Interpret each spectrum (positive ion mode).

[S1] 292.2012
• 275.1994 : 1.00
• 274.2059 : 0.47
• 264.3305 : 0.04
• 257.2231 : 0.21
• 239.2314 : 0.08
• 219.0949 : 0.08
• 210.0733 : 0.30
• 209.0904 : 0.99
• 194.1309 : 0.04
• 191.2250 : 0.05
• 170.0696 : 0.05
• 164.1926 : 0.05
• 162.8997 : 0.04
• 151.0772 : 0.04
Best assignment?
Unknown. Retention time: 8.0 min.

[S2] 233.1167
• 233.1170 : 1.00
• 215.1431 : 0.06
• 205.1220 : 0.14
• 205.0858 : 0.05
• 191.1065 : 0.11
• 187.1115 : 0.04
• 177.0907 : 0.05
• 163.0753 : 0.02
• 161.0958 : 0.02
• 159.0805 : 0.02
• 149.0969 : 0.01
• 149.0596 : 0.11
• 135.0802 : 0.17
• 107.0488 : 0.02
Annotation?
Composition C14H17O3+; not identified further. (p = 0.99). Retention time: 8.4 min.
Peak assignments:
107.0488 C7H7O+
135.0802 C9H11O+
149.0596 C9H9O2+
159.0805 C11H11O+
161.0958 C11H13O+
163.0753 C10H11O2+
177.0907 C11H13O2+
187.1115 C13H15O+
191.1065 C12H15O2+
205.0858 C12H13O3+
205.1220 C13H17O2+
233.1170 C14H17O3+ precursor

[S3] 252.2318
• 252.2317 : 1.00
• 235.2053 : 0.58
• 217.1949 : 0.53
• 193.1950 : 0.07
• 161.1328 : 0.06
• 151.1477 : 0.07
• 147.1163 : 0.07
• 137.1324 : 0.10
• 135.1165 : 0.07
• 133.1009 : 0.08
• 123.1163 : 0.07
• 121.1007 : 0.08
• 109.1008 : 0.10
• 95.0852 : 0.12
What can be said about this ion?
Composition C16H30NO+; not identified further. (p = 0.98). Retention time: 10.3 min.
Peak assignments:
95.0852 C7H11+
109.1008 C8H13+
121.1007 C9H13+
123.1163 C9H15+
133.1009 C10H13+
135.1165 C10H15+
137.1324 C10H17+
151.1477 C11H19+
193.1950 C14H25+
217.1949 C16H25+
235.2053 C16H27O+
252.2317 C16H30NO+ precursor

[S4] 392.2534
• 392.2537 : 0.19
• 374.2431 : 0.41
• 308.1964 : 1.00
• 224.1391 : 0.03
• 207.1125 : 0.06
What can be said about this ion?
Likely formula C21H33N3O4 ([M+H]+, ion C21H34N3O4+). (p = 0.99). Retention time: 9.9 min.
Candidates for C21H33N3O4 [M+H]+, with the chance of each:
CC(C)(C)C(=O)Nc1cc(NC(=O)C(C)(C)C)c(O)c(NC(=O)C(C)(C)C)c1 (in silico) 0.04
CC(C)CC(=O)Nc1cc(NC(=O)CC(C)C)c(O)c(NC(=O)CC(C)C)c1 (in silico) 0.04
CCCCC(=O)Nc1cc(NC(=O)CCCC)c(O)c(NC(=O)CCCC)c1 (in silico) 0.03
none of these 0.89
Peak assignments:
207.1125 C11H15N2O2+
308.1964 C16H26N3O3+
374.2431 C21H32N3O3+
392.2537 C21H34N3O4+ precursor

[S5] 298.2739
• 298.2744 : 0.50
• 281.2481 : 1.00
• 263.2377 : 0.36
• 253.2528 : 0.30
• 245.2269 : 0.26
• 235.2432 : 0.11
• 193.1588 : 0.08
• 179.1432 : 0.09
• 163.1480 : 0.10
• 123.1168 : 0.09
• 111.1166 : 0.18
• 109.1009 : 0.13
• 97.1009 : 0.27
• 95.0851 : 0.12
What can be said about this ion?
Composition C18H36NO2+; not identified further. (p = 0.98). Retention time: 13.9 min.
Peak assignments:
95.0851 C7H11+
97.1009 C7H13+
109.1009 C8H13+
111.1166 C8H15+
123.1168 C9H15+
163.1480 C12H19+
245.2269 C18H29+
253.2528 C17H33O+
281.2481 C18H33O2+
298.2744 C18H36NO2+ precursor

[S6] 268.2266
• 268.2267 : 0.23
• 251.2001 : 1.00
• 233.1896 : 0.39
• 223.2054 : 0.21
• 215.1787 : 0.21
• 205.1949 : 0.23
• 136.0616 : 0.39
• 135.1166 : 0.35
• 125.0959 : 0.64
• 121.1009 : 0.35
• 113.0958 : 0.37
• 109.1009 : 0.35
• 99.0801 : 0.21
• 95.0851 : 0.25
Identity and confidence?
Composition C16H30NO2+; not identified further. (p = 0.99). Retention time: 9.1 min.
Peak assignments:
95.0851 C7H11+
99.0801 C6H11O+
109.1009 C8H13+
113.0958 C7H13O+
121.1009 C9H13+
125.0959 C8H13O+
135.1166 C10H15+
205.1949 C15H25+
215.1787 C16H23+
223.2054 C15H27O+
233.1896 C16H25O+
251.2001 C16H27O2+
268.2267 C16H30NO2+ precursor

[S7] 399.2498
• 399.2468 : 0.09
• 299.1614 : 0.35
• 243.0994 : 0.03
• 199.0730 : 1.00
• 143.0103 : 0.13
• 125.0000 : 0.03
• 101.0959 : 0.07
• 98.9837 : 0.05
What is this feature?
Level 2: Tri(butoxyethyl)phosphate | C18H39O7P | [M+H]+ | CCCCOCCOP(=O)(OCCOCCCC)OCCOCCCC Stereochemistry is not determined. Retention time: 13.2 min.
Peak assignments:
98.9837 H4O4P+
101.0959 C6H13O+ (piece *CCOCCCC)
125.0000 C2H6O4P+
143.0103 C2H8O5P+
199.0730 C6H16O5P+
243.0994 C8H20O6P+
299.1614 C12H28O6P+ (piece *OP(=O)(OCCOCCCC)OCCOCCCC)
399.2468 C18H40O7P+ precursor

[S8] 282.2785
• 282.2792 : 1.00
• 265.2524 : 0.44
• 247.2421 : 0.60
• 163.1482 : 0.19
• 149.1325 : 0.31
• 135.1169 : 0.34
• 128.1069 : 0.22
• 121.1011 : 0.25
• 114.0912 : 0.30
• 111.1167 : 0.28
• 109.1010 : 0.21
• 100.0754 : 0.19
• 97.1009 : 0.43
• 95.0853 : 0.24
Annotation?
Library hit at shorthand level: FA 18:1 amide | C18H35NO | [M+H]+. Retention time: 15.6 min.
Peak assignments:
95.0853 C7H11+
97.1009 C7H13+
100.0754 C5H10NO+
109.1010 C8H13+
111.1167 C8H15+
114.0912 C6H12NO+
121.1011 C9H13+
128.1069 C7H14NO+
135.1169 C10H15+
149.1325 C11H17+
247.2421 C18H31+
265.2524 C18H33O+
282.2792 C18H36NO+ precursor

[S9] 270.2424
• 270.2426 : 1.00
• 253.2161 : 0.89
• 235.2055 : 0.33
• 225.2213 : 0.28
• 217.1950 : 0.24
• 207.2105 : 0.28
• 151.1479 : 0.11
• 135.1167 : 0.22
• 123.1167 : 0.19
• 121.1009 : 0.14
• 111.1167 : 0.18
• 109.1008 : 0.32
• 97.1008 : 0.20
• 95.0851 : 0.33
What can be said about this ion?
Composition C16H32NO2+; not identified further. (p = 0.99). Retention time: 9.7 min.
Peak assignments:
95.0851 C7H11+
97.1008 C7H13+
109.1008 C8H13+
111.1167 C8H15+
121.1009 C9H13+
123.1167 C9H15+
135.1167 C10H15+
151.1479 C11H19+
207.2105 C15H27+
217.1950 C16H25+
225.2213 C15H29O+
235.2055 C16H27O+
253.2161 C16H29O2+
270.2426 C16H32NO2+ precursor

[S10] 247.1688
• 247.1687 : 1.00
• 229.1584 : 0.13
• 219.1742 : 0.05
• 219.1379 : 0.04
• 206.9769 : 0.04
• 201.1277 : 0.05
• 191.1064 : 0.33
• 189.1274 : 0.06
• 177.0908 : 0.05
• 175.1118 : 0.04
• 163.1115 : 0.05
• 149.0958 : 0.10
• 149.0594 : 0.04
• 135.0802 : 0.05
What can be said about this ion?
Composition C16H23O2+; not identified further. (p = 0.99). Retention time: 9.9 min.
Peak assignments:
135.0802 C9H11O+
149.0594 C9H9O2+
149.0958 C10H13O+
163.1115 C11H15O+
175.1118 C12H15O+
177.0908 C11H13O2+
189.1274 C13H17O+
191.1064 C12H15O2+
201.1277 C14H17O+
219.1379 C14H19O2+
219.1742 C15H23O+
229.1584 C16H21O+
247.1687 C16H23O2+ precursor

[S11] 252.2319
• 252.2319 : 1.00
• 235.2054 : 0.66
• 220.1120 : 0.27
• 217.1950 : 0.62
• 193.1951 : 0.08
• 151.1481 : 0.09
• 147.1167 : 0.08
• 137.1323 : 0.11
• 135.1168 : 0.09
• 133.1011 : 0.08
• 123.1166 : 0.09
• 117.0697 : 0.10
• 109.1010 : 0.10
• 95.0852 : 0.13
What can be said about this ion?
Composition C16H30NO+; not identified further. (p = 0.98). Retention time: 9.2 min.
Peak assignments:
95.0852 C7H11+
109.1010 C8H13+
117.0697 C9H9+
123.1166 C9H15+
133.1011 C10H13+
135.1168 C10H15+
137.1323 C10H17+
151.1481 C11H19+
193.1951 C14H25+
217.1950 C16H25+
235.2054 C16H27O+
252.2319 C16H30NO+ precursor

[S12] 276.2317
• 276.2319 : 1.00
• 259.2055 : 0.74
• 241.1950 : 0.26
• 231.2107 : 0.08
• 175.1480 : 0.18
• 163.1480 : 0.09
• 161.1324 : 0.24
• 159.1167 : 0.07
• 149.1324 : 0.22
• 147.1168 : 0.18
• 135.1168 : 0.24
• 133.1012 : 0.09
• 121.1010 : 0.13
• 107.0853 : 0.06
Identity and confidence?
Composition C18H30NO+; not identified further. (p = 0.98). Retention time: 9.3 min.
Peak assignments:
107.0853 C8H11+
121.1010 C9H13+
133.1012 C10H13+
135.1168 C10H15+
147.1168 C11H15+
149.1324 C11H17+
159.1167 C12H15+
161.1324 C12H17+
163.1480 C12H19+
175.1480 C13H19+
231.2107 C17H27+
241.1950 C18H25+
259.2055 C18H27O+
276.2319 C18H30NO+ precursor

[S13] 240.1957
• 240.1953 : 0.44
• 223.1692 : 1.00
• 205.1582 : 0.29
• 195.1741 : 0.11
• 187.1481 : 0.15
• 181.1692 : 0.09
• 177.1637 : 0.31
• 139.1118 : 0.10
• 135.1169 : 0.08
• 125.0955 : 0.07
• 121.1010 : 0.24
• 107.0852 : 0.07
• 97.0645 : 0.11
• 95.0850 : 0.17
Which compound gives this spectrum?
Composition C14H26NO2+; not identified further. (p = 0.99). Retention time: 6.9 min.
Peak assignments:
95.0850 C7H11+
97.0645 C6H9O+
107.0852 C8H11+
121.1010 C9H13+
125.0955 C8H13O+
135.1169 C10H15+
139.1118 C9H15O+
177.1637 C13H21+
187.1481 C14H19+
195.1741 C13H23O+
205.1582 C14H21O+
223.1692 C14H23O2+
240.1953 C14H26NO2+ precursor

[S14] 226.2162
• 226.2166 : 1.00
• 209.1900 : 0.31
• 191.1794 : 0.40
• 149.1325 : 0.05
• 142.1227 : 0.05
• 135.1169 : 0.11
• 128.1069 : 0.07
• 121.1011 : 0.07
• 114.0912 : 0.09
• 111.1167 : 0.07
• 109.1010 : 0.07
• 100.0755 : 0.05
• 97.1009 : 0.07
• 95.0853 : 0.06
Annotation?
Composition C14H28NO+; not identified further. (p = 0.92). Retention time: 15.3 min.
Peak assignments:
95.0853 C7H11+
97.1009 C7H13+
100.0755 C5H10NO+
109.1010 C8H13+
111.1167 C8H15+
114.0912 C6H12NO+
121.1011 C9H13+
128.1069 C7H14NO+
142.1227 C8H16NO+
149.1325 C11H17+
191.1794 C14H23+
209.1900 C14H25O+
226.2166 C14H28NO+ precursor

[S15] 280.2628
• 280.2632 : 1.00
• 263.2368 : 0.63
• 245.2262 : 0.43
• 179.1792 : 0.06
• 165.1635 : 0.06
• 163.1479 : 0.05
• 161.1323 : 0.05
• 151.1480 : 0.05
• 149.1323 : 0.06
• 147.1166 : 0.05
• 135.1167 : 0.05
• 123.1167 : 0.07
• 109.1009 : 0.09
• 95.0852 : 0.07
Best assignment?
Composition C18H34NO+; not identified further. (p = 1.00). Retention time: 13.8 min.
Peak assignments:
95.0852 C7H11+
109.1009 C8H13+
123.1167 C9H15+
135.1167 C10H15+
147.1166 C11H15+
149.1323 C11H17+
151.1480 C11H19+
163.1479 C12H19+
165.1635 C12H21+
179.1792 C13H23+
245.2262 C18H29+
263.2368 C18H31O+
280.2632 C18H34NO+ precursor

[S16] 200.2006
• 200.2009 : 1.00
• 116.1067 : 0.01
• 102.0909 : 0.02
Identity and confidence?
Likely formula C12H25NO ([M+H]+, ion C12H26NO+). (p = 0.97). Retention time: 15.1 min.
Candidates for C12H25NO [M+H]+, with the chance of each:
Dodecanamide, CCCCCCCCCCCC(N)=O 0.22
N,N-Dimethyldecanamide, CCCCCCCCCC(=O)N(C)C 0.08
none of these 0.70
Peak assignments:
102.0909 C5H12NO+
116.1067 C6H14NO+
200.2009 C12H26NO+ precursor

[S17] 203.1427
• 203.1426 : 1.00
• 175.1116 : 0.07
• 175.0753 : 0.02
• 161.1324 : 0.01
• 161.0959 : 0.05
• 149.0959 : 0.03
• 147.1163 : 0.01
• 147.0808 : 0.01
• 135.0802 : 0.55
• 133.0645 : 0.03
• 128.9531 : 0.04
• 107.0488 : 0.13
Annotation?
Composition C14H19O+; not identified further. (p = 0.99). Retention time: 10.0 min.
Peak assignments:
107.0488 C7H7O+
133.0645 C9H9O+
135.0802 C9H11O+
149.0959 C10H13O+
161.0959 C11H13O+
175.1116 C12H15O+
203.1426 C14H19O+ precursor

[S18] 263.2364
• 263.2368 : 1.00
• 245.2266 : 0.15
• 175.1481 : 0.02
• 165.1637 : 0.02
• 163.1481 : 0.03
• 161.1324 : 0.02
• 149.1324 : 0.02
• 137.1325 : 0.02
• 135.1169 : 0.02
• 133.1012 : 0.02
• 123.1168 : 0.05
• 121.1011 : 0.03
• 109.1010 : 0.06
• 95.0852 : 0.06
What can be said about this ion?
Composition C18H31O+; not identified further. Class: Fatty Acyls. (p = 1.00). Retention time: 11.7 min.
Peak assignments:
95.0852 C7H11+
109.1010 C8H13+
121.1011 C9H13+
123.1168 C9H15+
133.1012 C10H13+
135.1169 C10H15+
137.1325 C10H17+
149.1324 C11H17+
161.1324 C12H17+
163.1481 C12H19+
165.1637 C12H21+
175.1481 C13H19+
245.2266 C18H29+
263.2368 C18H31O+ precursor

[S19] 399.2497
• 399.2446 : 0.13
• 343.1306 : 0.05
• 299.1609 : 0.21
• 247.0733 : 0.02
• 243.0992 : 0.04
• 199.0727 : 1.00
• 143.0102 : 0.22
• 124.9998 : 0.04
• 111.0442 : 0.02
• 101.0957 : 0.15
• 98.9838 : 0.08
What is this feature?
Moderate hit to Tri(butoxyethyl)phosphate, CCCCOCCOP(=O)(OCCOCCCC)OCCOCCCC; C18H39O7P as [M+H]+. The formula is firmer than the structure. Retention time: 12.2 min.
Peak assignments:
98.9838 H4O4P+
101.0957 C6H13O+
124.9998 C2H6O4P+
143.0102 C2H8O5P+
199.0727 C6H16O5P+
243.0992 C8H20O6P+
299.1609 C12H28O6P+

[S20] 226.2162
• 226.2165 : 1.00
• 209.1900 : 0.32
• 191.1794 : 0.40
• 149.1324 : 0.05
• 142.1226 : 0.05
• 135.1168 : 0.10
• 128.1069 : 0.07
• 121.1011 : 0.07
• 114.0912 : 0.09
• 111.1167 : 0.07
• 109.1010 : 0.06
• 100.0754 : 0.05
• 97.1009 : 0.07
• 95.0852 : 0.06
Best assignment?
Composition C14H28NO+; not identified further. Class: Fatty Acyls. (p = 0.92). Retention time: 14.2 min.
Peak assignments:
95.0852 C7H11+
97.1009 C7H13+
100.0754 C5H10NO+
109.1010 C8H13+
111.1167 C8H15+
114.0912 C6H12NO+
121.1011 C9H13+
128.1069 C7H14NO+
142.1226 C8H16NO+
149.1324 C11H17+
191.1794 C14H23+
209.1900 C14H25O+
226.2165 C14H28NO+ precursor

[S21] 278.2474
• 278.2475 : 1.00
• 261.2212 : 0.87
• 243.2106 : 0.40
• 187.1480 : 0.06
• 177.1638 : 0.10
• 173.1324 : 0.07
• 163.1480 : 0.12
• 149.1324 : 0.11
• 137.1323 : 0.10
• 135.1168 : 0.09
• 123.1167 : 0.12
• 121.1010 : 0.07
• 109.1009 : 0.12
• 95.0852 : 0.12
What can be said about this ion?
Composition C18H32NO+; not identified further. (p = 0.98). Retention time: 10.2 min.
Peak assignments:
95.0852 C7H11+
109.1009 C8H13+
121.1010 C9H13+
123.1167 C9H15+
135.1168 C10H15+
137.1323 C10H17+
149.1324 C11H17+
163.1480 C12H19+
177.1638 C13H21+
243.2106 C18H27+
261.2212 C18H29O+
278.2475 C18H32NO+ precursor

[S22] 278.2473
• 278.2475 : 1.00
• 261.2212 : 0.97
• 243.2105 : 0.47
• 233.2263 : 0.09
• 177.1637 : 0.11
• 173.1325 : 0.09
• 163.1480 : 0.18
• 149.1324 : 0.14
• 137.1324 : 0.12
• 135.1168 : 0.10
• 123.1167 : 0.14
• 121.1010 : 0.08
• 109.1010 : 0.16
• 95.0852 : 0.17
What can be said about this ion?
Composition C18H32NO+; not identified further. (p = 0.98). Retention time: 11.7 min.
Peak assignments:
95.0852 C7H11+
109.1010 C8H13+
121.1010 C9H13+
123.1167 C9H15+
135.1168 C10H15+
137.1324 C10H17+
149.1324 C11H17+
163.1480 C12H19+
177.1637 C13H21+
233.2263 C17H29+
243.2105 C18H27+
261.2212 C18H29O+
278.2475 C18H32NO+ precursor

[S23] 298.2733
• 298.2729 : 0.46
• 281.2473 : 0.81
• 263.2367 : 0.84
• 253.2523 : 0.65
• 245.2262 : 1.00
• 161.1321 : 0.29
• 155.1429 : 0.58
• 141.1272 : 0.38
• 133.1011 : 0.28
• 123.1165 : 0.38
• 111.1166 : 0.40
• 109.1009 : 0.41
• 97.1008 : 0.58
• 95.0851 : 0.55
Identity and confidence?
Composition C18H36NO2+; not identified further. (p = 0.98). Retention time: 10.0 min.
Candidates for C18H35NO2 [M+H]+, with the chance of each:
10-oxooctadecanamide, CCCCCCCCC(=O)CCCCCCCCC(N)=O 0.42
8-(3-octyloxiran-2-yl)octanamide, CCCCCCCCC1OC1CCCCCCCC(N)=O 0.08
none of these 0.50
Peak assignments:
95.0851 C7H11+
97.1008 C7H13+
109.1009 C8H13+
111.1166 C8H15+
123.1165 C9H15+
133.1011 C10H13+
141.1272 C9H17O+
155.1429 C10H19O+
161.1321 C12H17+
245.2262 C18H29+
253.2523 C17H33O+
263.2367 C18H31O+
281.2473 C18H33O2+
298.2729 C18H36NO2+ precursor

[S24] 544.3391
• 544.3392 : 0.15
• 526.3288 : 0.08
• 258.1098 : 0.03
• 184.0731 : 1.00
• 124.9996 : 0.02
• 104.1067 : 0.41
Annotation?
Level 3: LPC 20:4 | C28H50NO7P | [M+H]+. Retention time: 16.4 min.
Peak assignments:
104.1067 C5H14NO+
184.0731 C5H15NO4P+
526.3288 C28H49NO6P+
544.3392 C28H51NO7P+ precursor

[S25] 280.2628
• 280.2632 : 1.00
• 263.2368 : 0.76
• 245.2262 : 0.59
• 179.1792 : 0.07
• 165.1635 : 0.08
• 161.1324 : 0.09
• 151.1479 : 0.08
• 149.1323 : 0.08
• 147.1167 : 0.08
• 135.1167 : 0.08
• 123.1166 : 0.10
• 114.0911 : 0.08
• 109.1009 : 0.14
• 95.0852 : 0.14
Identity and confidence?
Composition C18H34NO+; not identified further. (p = 1.00). Retention time: 15.9 min.
Peak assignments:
95.0852 C7H11+
109.1009 C8H13+
114.0911 C6H12NO+
123.1166 C9H15+
135.1167 C10H15+
147.1167 C11H15+
149.1323 C11H17+
151.1479 C11H19+
165.1635 C12H21+
179.1792 C13H23+
245.2262 C18H29+
263.2368 C18H31O+
280.2632 C18H34NO+ precursor

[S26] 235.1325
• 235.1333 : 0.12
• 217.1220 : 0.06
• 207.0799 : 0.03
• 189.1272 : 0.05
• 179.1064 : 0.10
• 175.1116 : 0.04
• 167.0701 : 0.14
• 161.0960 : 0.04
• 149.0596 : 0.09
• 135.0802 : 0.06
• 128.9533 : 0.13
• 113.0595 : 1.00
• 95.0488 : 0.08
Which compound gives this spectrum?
Composition C14H19O3+; not identified further. (p = 0.99). Retention time: 7.3 min.
Peak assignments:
95.0488 C6H7O+
113.0595 C6H9O2+
135.0802 C9H11O+
149.0596 C9H9O2+
167.0701 C9H11O3+
175.1116 C12H15O+
179.1064 C11H15O2+
189.1272 C13H17O+
217.1220 C14H17O2+
235.1333 C14H19O3+ precursor

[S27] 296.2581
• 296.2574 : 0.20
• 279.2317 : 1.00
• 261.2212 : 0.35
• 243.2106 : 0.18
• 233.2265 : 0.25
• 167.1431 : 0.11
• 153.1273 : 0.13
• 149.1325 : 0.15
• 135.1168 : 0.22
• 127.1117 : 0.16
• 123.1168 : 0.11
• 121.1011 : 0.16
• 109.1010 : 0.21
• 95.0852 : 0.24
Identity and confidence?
Composition C18H34NO2+; not identified further. (p = 1.00). Retention time: 6.8 min.
Peak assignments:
95.0852 C7H11+
109.1010 C8H13+
121.1011 C9H13+
123.1168 C9H15+
127.1117 C8H15O+
135.1168 C10H15+
149.1325 C11H17+
153.1273 C10H17O+
167.1431 C11H19O+
233.2265 C17H29+
243.2106 C18H27+
261.2212 C18H29O+
279.2317 C18H31O2+
296.2574 C18H34NO2+ precursor

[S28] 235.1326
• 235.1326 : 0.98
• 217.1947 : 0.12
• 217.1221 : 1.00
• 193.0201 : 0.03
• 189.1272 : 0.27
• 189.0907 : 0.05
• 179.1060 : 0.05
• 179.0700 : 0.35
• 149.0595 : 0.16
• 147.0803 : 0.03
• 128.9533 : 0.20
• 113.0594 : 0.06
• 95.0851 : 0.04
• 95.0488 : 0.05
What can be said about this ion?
Likely formula C14H18O3 ([M+H]+, ion C14H19O3+). (p = 0.87). Retention time: 8.6 min.
Peak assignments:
95.0488 C6H7O+
113.0594 C6H9O2+
149.0595 C9H9O2+
179.0700 C10H11O3+
179.1060 C11H15O2+
189.0907 C12H13O2+
189.1272 C13H17O+
217.1221 C14H17O2+
235.1326 C14H19O3+ precursor

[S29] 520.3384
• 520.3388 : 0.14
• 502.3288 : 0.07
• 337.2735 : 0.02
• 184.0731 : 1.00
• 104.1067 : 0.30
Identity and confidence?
Lipid: LPC 18:2 (C26H50NO7P, [M+H]+). Retention time: 16.5 min.
Peak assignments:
104.1067 C5H14NO+
184.0731 C5H15NO4P+
502.3288 C26H49NO6P+
520.3388 C26H51NO7P+ precursor

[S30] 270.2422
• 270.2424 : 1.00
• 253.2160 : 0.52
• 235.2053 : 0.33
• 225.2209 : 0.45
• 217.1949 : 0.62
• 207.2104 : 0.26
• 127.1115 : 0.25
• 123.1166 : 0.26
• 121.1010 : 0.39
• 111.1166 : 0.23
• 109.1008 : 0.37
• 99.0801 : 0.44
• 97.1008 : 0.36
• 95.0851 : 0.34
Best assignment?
Composition C16H32NO2+; not identified further. (p = 0.99). Retention time: 10.8 min.
Peak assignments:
95.0851 C7H11+
97.1008 C7H13+
99.0801 C6H11O+
109.1008 C8H13+
111.1166 C8H15+
121.1010 C9H13+
123.1166 C9H15+
127.1115 C8H15O+
207.2104 C15H27+
217.1949 C16H25+
225.2209 C15H29O+
235.2053 C16H27O+
253.2160 C16H29O2+
270.2424 C16H32NO2+ precursor

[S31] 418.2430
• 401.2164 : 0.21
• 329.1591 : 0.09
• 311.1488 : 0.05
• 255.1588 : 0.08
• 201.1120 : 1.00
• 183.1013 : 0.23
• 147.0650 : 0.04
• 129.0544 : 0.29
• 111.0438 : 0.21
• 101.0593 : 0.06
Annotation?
Formula C20H32O8, ion [M+NH4]+. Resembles (AA-BD)2 cylic (O=C1CCCCC(=O)OCCCCOC(=O)CCCCC(=O)OCCCCO1) but not peak for peak; possibly an isomer. Retention time: 7.0 min.
Peak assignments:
101.0593 C5H9O2+
111.0438 C6H7O2+
129.0544 C6H9O3+
147.0650 C6H11O4+
183.1013 C10H15O3+
201.1120 C10H17O4+
255.1588 C14H23O4+
401.2164 C20H33O8+

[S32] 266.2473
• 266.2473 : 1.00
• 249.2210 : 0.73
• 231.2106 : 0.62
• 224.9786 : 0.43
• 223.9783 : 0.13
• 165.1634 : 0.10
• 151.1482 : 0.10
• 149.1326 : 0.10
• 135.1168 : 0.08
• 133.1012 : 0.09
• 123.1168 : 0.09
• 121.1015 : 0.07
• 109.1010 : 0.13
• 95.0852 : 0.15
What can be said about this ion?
Composition C17H32NO+; not identified further. (p = 0.96). Retention time: 10.6 min.
Peak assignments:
95.0852 C7H11+
109.1010 C8H13+
121.1015 C9H13+
123.1168 C9H15+
133.1012 C10H13+
135.1168 C10H15+
149.1326 C11H17+
151.1482 C11H19+
165.1634 C12H21+
231.2106 C17H27+
249.2210 C17H29O+
266.2473 C17H32NO+ precursor

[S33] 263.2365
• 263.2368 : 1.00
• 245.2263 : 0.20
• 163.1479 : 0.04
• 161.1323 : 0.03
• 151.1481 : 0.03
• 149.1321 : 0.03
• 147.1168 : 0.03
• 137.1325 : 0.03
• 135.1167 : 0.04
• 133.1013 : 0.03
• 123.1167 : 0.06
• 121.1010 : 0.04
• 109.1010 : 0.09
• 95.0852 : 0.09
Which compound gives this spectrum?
Composition C18H31O+; not identified further. Class: Fatty Acyls. (p = 1.00). Retention time: 13.9 min.
Peak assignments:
95.0852 C7H11+
109.1010 C8H13+
121.1010 C9H13+
123.1167 C9H15+
133.1013 C10H13+
135.1167 C10H15+
137.1325 C10H17+
147.1168 C11H15+
149.1321 C11H17+
151.1481 C11H19+
161.1323 C12H17+
163.1479 C12H19+
245.2263 C18H29+
263.2368 C18H31O+ precursor

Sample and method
Source: Homo sapiens
Mass spectrometer: LTQ Orbitrap Velos
Sample: method: lipidomics, positive mode; treatment: MERS-CoV delta35 mutant infection; time: 3 hours; material: Calu-3 2B4 cells
Study: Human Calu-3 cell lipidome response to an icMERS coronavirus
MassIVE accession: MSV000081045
